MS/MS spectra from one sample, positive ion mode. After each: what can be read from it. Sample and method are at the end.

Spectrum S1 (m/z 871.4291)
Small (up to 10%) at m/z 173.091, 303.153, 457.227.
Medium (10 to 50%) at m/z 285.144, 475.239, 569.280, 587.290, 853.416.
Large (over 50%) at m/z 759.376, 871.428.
C39H63N6O16+; most likely C39H62N6O16 as [M+H]+. No structure assigned. RT 213 s.
Candidates for C39H62N6O16 [M+H]+, with the chance of each: CC(=O)NC(CCCN(O)C(=O)C=C(C)CCOC(=O)C(CCCN(O)C(=O)C=C(C)CCOC(=O)C(CCCN(O)C(=O)C=C(C)CCO)NC(C)=O)NC(C)=O)C(=O)O (in silico): 0.22; something else: 0.78
Peaks: m/z 871.428 C39H63N6O16+ precursor; m/z 853.416 C39H61N6O15+ (H2O lost); m/z 173.091 C7H13N2O3+

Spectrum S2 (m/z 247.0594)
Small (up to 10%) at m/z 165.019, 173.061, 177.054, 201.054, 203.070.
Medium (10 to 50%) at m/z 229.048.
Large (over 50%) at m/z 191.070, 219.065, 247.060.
Composition C13H11O5+; not identified further. RT 200 s.
Peaks: m/z 247.060 C13H11O5+ precursor; m/z 219.065 C12H11O4+ (CO lost); m/z 203.070 C12H11O3+ (CO2 lost); m/z 201.054 C12H9O3+ (CH2O2 lost); m/z 191.070 C11H11O3+ (C2O2 lost); m/z 177.054 C10H9O3+ (C3H2O2 lost); m/z 165.019 C8H5O4+ (C5H6O lost)

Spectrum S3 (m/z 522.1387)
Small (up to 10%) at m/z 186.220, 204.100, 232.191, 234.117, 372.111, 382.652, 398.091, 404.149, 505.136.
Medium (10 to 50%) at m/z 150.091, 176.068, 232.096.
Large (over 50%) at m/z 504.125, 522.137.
No confident match or formula. RT 254 s.

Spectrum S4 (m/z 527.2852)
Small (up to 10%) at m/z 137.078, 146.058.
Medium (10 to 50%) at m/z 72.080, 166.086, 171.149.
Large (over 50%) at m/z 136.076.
Composition C28H39N4O6+; not identified further. RT 242 s.
Peaks: m/z 171.149 C9H19N2O+; m/z 166.086 C9H12NO2+; m/z 136.076 C8H10NO+; m/z 72.080 C4H10N+

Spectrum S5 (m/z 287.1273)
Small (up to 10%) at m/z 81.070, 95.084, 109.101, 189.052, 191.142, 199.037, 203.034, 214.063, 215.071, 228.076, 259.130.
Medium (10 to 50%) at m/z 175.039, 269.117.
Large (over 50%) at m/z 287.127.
Composition C17H19O4+; not identified further. RT 232 s.
Peaks: m/z 287.127 C17H19O4+ precursor; m/z 269.117 C17H17O3+ (H2O lost); m/z 215.071 C13H11O3+ (C4H8O lost); m/z 214.063 C13H10O3+•; m/z 203.034 C11H7O4+ (C6H12 lost); m/z 175.039 C10H7O3+; m/z 109.101 C8H13+; m/z 81.070 C6H9+

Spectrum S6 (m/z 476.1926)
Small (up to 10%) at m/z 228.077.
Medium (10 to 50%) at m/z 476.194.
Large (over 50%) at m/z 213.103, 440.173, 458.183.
C25H26N5O5+; most likely C25H25N5O5 as [M+H]+. No structure assigned. Likely class: Diazanaphthalenes. RT 271 s.
Candidates for C25H25N5O5 [M+H]+, with the chance of each: CC1(C)NC2N(C1=O)c1ccccc1C2(O)CC1C(=O)NC(C)(O)c2nc3ccccc3c(=O)n21 (in silico): 0.19; something else: 0.81
Peaks: m/z 476.194 C25H26N5O5+ precursor; m/z 458.183 C25H24N5O4+ (H2O lost); m/z 440.173 C25H22N5O3+ (2 H2O lost); m/z 228.077 C12H10N3O2+; m/z 213.103 C13H13N2O+

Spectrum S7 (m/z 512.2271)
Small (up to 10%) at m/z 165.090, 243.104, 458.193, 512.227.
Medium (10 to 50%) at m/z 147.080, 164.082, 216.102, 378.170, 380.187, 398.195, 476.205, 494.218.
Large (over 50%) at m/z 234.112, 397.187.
Tentative composition C28H34NO8+. RT 260 s.
Peaks: m/z 512.227 C28H34NO8+ precursor; m/z 494.218 C28H32NO7+ (H2O lost); m/z 476.205 C28H30NO6+ (2 H2O lost); m/z 398.195 C23H28NO5+; m/z 397.187 C20H29O8+; m/z 380.187 C23H26NO4+; m/z 378.170 C23H24NO4+; m/z 234.112 C13H16NO3+; m/z 216.102 C13H14NO2+; m/z 164.082 C10H12O2+•; m/z 147.080 C10H11O+

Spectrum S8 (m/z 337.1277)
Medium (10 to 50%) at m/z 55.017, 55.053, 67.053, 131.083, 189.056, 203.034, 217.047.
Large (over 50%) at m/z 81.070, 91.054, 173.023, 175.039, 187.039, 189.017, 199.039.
C17H21O7+; most likely C17H20O7 as [M+H]+. No structure assigned. RT 245 s.
Peaks: m/z 203.034 C11H7O4+; m/z 187.039 C11H7O3+; m/z 175.039 C10H7O3+; m/z 91.054 C7H7+; m/z 81.070 C6H9+; m/z 67.053 C5H7+; m/z 55.053 C4H7+; m/z 55.017 C3H3O+

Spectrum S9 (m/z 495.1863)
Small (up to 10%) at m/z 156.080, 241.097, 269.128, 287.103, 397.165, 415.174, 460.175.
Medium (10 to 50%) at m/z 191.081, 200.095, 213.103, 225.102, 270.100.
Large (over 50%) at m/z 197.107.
C25H27N4O7+; most likely C25H26N4O7 as [M+H]+. No structure assigned. Likely class: Carboxylic acids and derivatives. RT 295 s.
Candidates for C25H26N4O7 [M+H]+, with the chance of each: CC(O)c1nc2ccccc2c(=O)n1C(CC1(O)c2ccccc2N2C(=O)C(C)(C)N(O)C21)C(=O)O (in silico): 0.19; something else: 0.81
Peaks: m/z 287.103 C15H15N2O4+; m/z 270.100 C15H14N2O3+•; m/z 269.128 C16H17N2O2+; m/z 241.097 C14H13N2O2+; m/z 225.102 C14H13N2O+; m/z 213.103 C13H13N2O+; m/z 200.095 C12H12N2O+•; m/z 197.107 C13H13N2+; m/z 191.081 C10H11N2O2+; m/z 156.080 C11H10N+

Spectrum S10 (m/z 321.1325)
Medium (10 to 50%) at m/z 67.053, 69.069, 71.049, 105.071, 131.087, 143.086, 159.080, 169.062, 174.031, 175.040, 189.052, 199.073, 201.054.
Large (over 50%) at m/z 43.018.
C17H21O6+; most likely C17H20O6 as [M+H]+. No structure assigned. RT 246 s.
Peaks: m/z 201.054 C12H9O3+; m/z 174.031 C10H6O3+•; m/z 159.080 C11H11O+; m/z 143.086 C11H11+; m/z 105.071 C8H9+; m/z 71.049 C4H7O+; m/z 69.069 C5H9+; m/z 43.018 C2H3O+

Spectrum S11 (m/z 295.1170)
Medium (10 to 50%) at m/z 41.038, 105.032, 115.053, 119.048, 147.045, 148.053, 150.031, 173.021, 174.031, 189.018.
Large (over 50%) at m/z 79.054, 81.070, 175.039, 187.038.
C15H19O6+; most likely C15H18O6 as [M+H]+. No structure assigned. RT 190 s.
Peaks: m/z 175.039 C10H7O3+; m/z 174.031 C10H6O3+•; m/z 150.031 C8H6O3+•; m/z 148.053 C9H8O2+•; m/z 147.045 C9H7O2+; m/z 119.048 C8H7O+; m/z 115.053 C9H7+; m/z 81.070 C6H9+; m/z 79.054 C6H7+; m/z 41.038 C3H5+

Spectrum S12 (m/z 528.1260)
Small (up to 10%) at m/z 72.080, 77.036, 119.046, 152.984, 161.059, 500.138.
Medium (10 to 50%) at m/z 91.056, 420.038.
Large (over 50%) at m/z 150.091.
Unassigned. RT 270 s.

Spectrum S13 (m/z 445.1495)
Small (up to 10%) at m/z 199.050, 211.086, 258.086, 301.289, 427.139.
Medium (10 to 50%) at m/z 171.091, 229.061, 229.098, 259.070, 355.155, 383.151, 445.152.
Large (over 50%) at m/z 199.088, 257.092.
Composition C24H21N4O5+; not identified further. RT 281 s.
Peaks: m/z 445.152 C24H21N4O5+ precursor; m/z 427.139 C24H19N4O4+ (H2O lost); m/z 383.151 C23H19N4O2+ (CH2O3 lost); m/z 355.155 C22H19N4O+ (C2H2O4 lost); m/z 259.070 C13H11N2O4+; m/z 258.086 C13H12N3O3+; m/z 257.092 C14H13N2O3+; m/z 229.098 C13H13N2O2+; m/z 229.061 C12H9N2O3+; m/z 211.086 C13H11N2O+; m/z 199.088 C12H11N2O+; m/z 199.050 C11H7N2O2+; m/z 171.091 C11H11N2+

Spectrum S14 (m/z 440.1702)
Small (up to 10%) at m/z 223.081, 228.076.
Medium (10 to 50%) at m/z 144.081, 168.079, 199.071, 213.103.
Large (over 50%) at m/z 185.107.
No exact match. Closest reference: BRD-K35234321-001-01-9, CC1C(=O)N2c3ccccc3C3(O)CC4C(=O)NC(C)(c5nc6ccccc6c(=O)n54)N1C23 ([M+H-H2O]+ 426.1561), shifted by +14.0157 (+CH2). Ion formula C25H22N5O3+. Suggests one more CH2 (methylated form or homolog). The scaffold is a hypothesis. RT 273 s.
Peaks: m/z 228.076 C12H10N3O2+; m/z 213.103 C13H13N2O+; m/z 185.107 C12H13N2+; m/z 144.081 C10H10N+

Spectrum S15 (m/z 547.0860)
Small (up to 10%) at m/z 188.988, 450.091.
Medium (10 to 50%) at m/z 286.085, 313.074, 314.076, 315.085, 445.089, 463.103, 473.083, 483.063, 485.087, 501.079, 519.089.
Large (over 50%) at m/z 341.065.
C28H19O12+; most likely C28H18O12 as [M+H]+. No structure assigned. RT 252 s.
Peaks: m/z 519.089 C27H19O11+ (CO lost); m/z 501.079 C27H17O10+ (CH2O2 lost); m/z 485.087 C27H17O9+ (CH2O3 lost); m/z 463.103 C25H19O9+ (C3O3 lost); m/z 445.089 C25H17O8+; m/z 341.065 C18H13O7+; m/z 188.988 C2H5O10+

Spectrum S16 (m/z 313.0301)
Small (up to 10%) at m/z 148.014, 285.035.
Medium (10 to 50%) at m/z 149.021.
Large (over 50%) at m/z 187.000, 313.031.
C14H10NaO7+; most likely C14H10O7 as [M+Na]+. No structure assigned. RT 201 s.
Peaks: m/z 313.031 C14H10NaO7+ precursor; m/z 285.035 C13H10NaO6+ (CO lost); m/z 149.021 C6H6NaO3+

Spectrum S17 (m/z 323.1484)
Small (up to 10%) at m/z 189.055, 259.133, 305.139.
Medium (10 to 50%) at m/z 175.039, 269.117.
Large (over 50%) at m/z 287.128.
C17H23O6+; most likely C17H22O6 as [M+H]+. No structure assigned. RT 240 s.
Peaks: m/z 305.139 C17H21O5+ (H2O lost); m/z 287.128 C17H19O4+ (2 H2O lost); m/z 269.117 C17H17O3+ (3 H2O lost); m/z 259.133 C16H19O3+ (CH2O2 + H2O lost); m/z 189.055 C11H9O3+; m/z 175.039 C10H7O3+

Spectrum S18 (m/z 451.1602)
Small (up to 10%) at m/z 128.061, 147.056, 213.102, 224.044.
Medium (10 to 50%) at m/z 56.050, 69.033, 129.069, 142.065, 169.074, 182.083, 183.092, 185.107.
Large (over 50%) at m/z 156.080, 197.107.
[M+H]+ of C23H22N4O6; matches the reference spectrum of c12ccccc1c(=O)n(C(CC1(O)c3ccccc3N3C(=O)C(C)(C)N(O)C31)C(=O)O)cn2. Belongs to Organoheterocyclic compounds / Diazanaphthalenes. RT 285 s.
Peaks: m/z 213.102 C13H13N2O+; m/z 197.107 C13H13N2+; m/z 185.107 C12H13N2+; m/z 183.092 C12H11N2+; m/z 182.083 C12H10N2+•; m/z 169.074 C8H11NO3+•; m/z 156.080 C11H10N+; m/z 147.056 C8H7N2O+ (piece *n1cnc2ccccc2c1=O); m/z 142.065 C10H8N+; m/z 129.069 C10H9+; m/z 69.033 C4H5O+; m/z 56.050 C3H6N+

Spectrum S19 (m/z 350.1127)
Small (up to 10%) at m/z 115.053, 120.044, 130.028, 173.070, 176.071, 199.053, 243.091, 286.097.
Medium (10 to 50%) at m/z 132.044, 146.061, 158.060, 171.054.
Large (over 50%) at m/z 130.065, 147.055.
C19H16N3O4+; most likely C19H15N3O4 as [M+H]+. No structure assigned. RT 249 s.
Peaks: m/z 286.097 C18H12N3O+ (CH2O2 + H2O lost); m/z 243.091 C17H11N2+; m/z 176.071 C10H10NO2+; m/z 173.070 C10H9N2O+; m/z 171.054 C10H7N2O+; m/z 158.060 C10H8NO+; m/z 147.055 C8H7N2O+; m/z 132.044 C8H6NO+; m/z 130.065 C9H8N+; m/z 120.044 C7H6NO+; m/z 115.053 C9H7+

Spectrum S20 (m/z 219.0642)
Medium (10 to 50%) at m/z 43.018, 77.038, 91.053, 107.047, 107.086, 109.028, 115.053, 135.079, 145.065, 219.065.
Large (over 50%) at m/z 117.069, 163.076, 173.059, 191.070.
Composition C12H11O4+; not identified further. RT 201 s.
Peaks: m/z 219.065 C12H11O4+ precursor; m/z 191.070 C11H11O3+ (CO lost); m/z 173.059 C11H9O2+ (CH2O2 lost); m/z 163.076 C10H11O2+ (C2O2 lost); m/z 145.065 C10H9O+ (C2H2O3 lost); m/z 117.069 C9H9+; m/z 115.053 C9H7+; m/z 109.028 C6H5O2+; m/z 91.053 C7H7+; m/z 77.038 C6H5+; m/z 43.018 C2H3O+

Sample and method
Species: Penicillium atrosanguineum
Acquired on: 6545 Q-TOF LC/MS
Preparation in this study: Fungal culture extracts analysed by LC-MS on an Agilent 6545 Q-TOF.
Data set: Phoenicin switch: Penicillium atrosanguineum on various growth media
